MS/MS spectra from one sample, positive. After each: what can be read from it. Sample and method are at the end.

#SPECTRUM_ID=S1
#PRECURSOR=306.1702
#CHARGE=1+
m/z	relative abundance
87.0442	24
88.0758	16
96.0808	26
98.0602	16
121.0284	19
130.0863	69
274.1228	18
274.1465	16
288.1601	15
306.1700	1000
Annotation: Composition C17H24NO4+; not identified further. Retention 0.7 min.
Assigned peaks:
87.0442 C4H7O2+
88.0758 C4H10NO+
96.0808 C6H10N+
98.0602 C5H8NO+
121.0284 C7H5O2+ (loss of C10H19NO2)
130.0863 C6H12NO2+ (loss of C11H12O2)
288.1601 C17H22NO3+ (loss of H2O)
306.1700 precursor

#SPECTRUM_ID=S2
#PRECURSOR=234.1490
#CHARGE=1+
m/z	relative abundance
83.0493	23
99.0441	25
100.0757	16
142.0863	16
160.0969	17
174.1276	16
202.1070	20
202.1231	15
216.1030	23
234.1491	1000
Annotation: Composition C14H20NO2+; not identified further. Retention 0.7 min.
Assigned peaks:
83.0493 C5H7O+ (loss of C9H13NO)
99.0441 C5H7O2+ (loss of C9H13N)
100.0757 C5H10NO+ (loss of C9H10O)
142.0863 C7H12NO2+ (loss of C7H8)
174.1276 C12H16N+ (loss of C2H4O2)
202.1231 C13H16NO+ (loss of CH4O)
234.1491 precursor

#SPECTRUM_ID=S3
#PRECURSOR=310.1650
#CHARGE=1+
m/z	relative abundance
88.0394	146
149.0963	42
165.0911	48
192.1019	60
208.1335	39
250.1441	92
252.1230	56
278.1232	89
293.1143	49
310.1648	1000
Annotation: Composition C16H24NO5+; not identified further. Retention 0.7 min.
Assigned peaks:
88.0394 C3H6NO2+
149.0963 C10H13O+ (loss of C6H11NO4)
165.0911 C10H13O2+ (loss of C6H11NO3)
192.1019 C11H14NO2+ (loss of C5H10O3)
208.1335 C12H18NO2+ (loss of C4H6O3)
250.1441 C14H20NO3+ (loss of C2H4O2)
252.1230 C13H18NO4+ (loss of C3H6O)
310.1648 precursor

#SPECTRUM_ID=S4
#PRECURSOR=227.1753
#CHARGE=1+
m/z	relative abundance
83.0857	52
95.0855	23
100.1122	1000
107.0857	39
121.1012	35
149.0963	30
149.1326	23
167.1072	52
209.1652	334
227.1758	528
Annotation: Composition C12H23N2O2+; not identified further. Retention 0.3 min.
Assigned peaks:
83.0857 C6H11+ (loss of C6H12N2O2)
100.1122 C6H14N+ (loss of C6H9NO2)
167.1072 C10H15O2+ (loss of C2H8N2)
209.1652 C12H21N2O+ (loss of H2O)
227.1758 precursor

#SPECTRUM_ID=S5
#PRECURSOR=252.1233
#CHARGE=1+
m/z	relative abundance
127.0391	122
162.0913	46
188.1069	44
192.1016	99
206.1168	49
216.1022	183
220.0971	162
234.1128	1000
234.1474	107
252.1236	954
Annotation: Composition C13H18NO4+; not identified further. Retention 0.7 min.
Assigned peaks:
127.0391 C6H7O3+ (loss of C7H11NO)
162.0913 C10H12NO+ (loss of C3H6O3)
188.1069 C12H14NO+ (loss of CH2O2 + H2O)
192.1016 C11H14NO2+ (loss of C2H4O2)
206.1168 C12H16NO2+ (loss of CH2O2)
216.1022 C13H14NO2+ (loss of 2 H2O)
220.0971 C12H14NO3+ (loss of CH4O)
234.1128 C13H16NO3+ (loss of H2O)
252.1236 precursor

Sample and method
Source given for the study: Ocean Environmental Samples
MS platform: Q Exactive
Method: Q Exactive
Dataset: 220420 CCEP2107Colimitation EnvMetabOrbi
